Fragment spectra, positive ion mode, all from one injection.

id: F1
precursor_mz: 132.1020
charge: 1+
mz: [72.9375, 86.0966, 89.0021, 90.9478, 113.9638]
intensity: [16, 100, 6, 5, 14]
label: [null, "C5H12N+ (loss of CH2O2)", null, null, null]
Result: C6H14NO2+; most likely C6H13NO2 as [M+H]+. No structure assigned. tR 0.6 min.
Chance of each structure for C6H13NO2 [M+H]+: 29% Leucine, CC(C)CC(N)C(=O)O | 12% Isoleucine, CCC(C)C(N)C(=O)O | 5% Norleucine, CCCCC(N)C(=O)O | 54% something else

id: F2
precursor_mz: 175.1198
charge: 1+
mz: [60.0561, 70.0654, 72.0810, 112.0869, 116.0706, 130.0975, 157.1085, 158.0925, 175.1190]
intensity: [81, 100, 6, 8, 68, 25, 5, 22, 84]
label: [null, "C4H8N+", "C4H10N+", "C5H10N3+ (loss of CH5NO2)", "C5H10NO2+ from *CCCC(N)C(=O)O", "C5H12N3O+ (loss of CH3NO)", "C6H13N4O+ (loss of H2O)", "C6H12N3O2+ (loss of NH3)", "precursor"]
Result: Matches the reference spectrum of Arginine. Formula C6H14N4O2, ion [M+H]+, structure N=C(N)NCCCC(N)C(=O)O. tR 0.6 min.

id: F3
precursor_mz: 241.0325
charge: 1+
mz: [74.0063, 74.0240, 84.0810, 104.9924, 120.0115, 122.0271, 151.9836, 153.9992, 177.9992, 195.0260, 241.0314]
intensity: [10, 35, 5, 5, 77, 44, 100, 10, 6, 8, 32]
label: ["C2H4NS+", "C2H4NO2+", null, null, "C3H6NO2S+", "C3H8NO2S+", "C3H6NO2S2+ (loss of C3H7NO2)", "C3H8NO2S2+ (loss of C3H5NO2)", "C5H8NO2S2+ (loss of CH5NO2)", "C5H11N2O2S2+ (loss of CH2O2)", "precursor"]
Result: [M+H]+ of Cystine (C6H12N2O4S2); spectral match. NC(CSSCC(N)C(=O)O)C(=O)O A positional isomer or stereoisomer could give the same spectrum. tR 0.6 min.

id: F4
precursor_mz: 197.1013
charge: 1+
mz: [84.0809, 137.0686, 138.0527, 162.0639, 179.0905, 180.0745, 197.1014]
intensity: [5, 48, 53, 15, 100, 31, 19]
label: [null, "C5H10N2NaO+ (loss of CH4N2O)", "C5H9NNaO2+ (loss of CH5N3)", null, "C6H12N4NaO+ (loss of H2O)", "C6H11N3NaO2+ (loss of NH3)", "precursor"]
Result: Putatively Arginine (C6H14N4O2, [M+Na]+): C(CCC(N)C(=O)O)NC(=N)N Regioisomers cannot be ruled out by MS2. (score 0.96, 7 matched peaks). tR 0.6 min.

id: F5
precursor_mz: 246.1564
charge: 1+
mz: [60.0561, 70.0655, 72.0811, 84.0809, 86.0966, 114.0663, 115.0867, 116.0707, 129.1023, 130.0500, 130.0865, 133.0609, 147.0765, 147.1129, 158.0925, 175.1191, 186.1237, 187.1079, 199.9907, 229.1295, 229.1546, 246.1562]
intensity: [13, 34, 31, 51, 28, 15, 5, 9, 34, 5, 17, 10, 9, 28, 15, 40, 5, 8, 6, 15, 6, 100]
label: [null, "C4H8N+", "C4H10N+", "C5H10N+", "C5H12N+", "C4H8N3O+", "C5H11N2O+", "C5H10NO2+", "C6H13N2O+", null, "C6H12NO2+", null, null, "C6H15N2O2+ (loss of C3H5N3O)", "C6H12N3O2+ (loss of C3H8N2O)", "C6H15N4O2+ (loss of C3H5NO)", "C8H16N3O2+ (loss of CH4N2O)", "C8H15N2O3+ (loss of CH5N3)", null, "C9H17N4O3+ (loss of NH3)", null, "precursor"]
Result: Level 3: related to the [M+H]+ ion of isoleucylarginine, CCC(C)C(N)C(=O)NC(CCCN=C(N)N)C(=O)O, with -C3H6 (-42.0470 Da). Formula C9H19N5O3, [M+H]+. The link is tentative. tR 0.6 min.

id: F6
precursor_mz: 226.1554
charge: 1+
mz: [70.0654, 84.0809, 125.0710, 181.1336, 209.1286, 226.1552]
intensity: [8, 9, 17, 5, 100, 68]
label: ["C4H8N+", "C5H10N+", "C6H9N2O+", "C10H17N2O+ (loss of CH3NO)", "C11H17N2O2+ (loss of NH3)", "precursor"]
Result: C11H20N3O2+; most likely C11H19N3O2 as [M+H]+. No structure assigned. tR 0.6 min.
Chance of each structure for C11H19N3O2 [M+H]+: 30% NCCCCC1NC(=O)C2CCCN2C1=O | 70% something else

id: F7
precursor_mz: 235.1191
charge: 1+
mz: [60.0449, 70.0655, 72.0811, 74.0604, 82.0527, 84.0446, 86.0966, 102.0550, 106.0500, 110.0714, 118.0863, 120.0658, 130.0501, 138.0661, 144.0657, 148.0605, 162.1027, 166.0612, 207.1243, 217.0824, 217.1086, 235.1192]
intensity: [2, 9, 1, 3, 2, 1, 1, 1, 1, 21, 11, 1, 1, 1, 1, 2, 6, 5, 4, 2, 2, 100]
label: [null, "C4H8N+", null, null, null, null, null, null, null, "C5H8N3+", null, null, null, "C6H8N3O+ (loss of C5H7NO)", null, null, "C9H12N3+ (loss of C2H3NO2)", "C7H8N3O2+ (loss of C4H7N)", "C10H15N4O+ (loss of CO)", null, "C11H13N4O+ (loss of H2O)", "precursor"]
Result: Formula C11H14N4O2, ion [M+H]+. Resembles Cyclo(his-pro) (O=C1NC(Cc2cnc[nH]2)C(=O)N2CCCC12) but not peak for peak; possibly an isomer. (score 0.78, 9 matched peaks). tR 0.7 min.

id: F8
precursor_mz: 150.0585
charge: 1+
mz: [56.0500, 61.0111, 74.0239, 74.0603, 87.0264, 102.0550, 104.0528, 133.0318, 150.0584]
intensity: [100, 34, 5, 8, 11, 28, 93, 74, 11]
label: ["C3H6N+ (loss of C2H6O2S)", "C2H5S+ (loss of C3H7NO2)", "C2H4NO2+ (loss of C3H8S)", "C3H8NO+ (loss of C2H4OS)", "C4H7S+ (loss of CH5NO2)", "C4H8NO2+ (loss of CH4S)", "C4H10NS+ (loss of CH2O2)", "C5H9O2S+ (loss of NH3)", "precursor"]
Result: C5H11NO2S, seen as [M+H]+. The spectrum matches Methionine, CSCCC(N)C(=O)O (MSI level 2). A positional isomer or stereoisomer could give the same spectrum. tR 0.7 min.

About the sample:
Instrument: Q Exactive
Preparation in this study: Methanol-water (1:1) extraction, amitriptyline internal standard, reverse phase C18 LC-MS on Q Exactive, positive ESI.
Extract: methanol-water (1:1)
Method: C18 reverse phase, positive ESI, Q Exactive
Treatment: none (BHI only)
Time: 12 h
Run type: medium control
Setting: anaerobic
Medium: diluted BHI
Title: Bacteroides thetaiotaomicron
MassIVE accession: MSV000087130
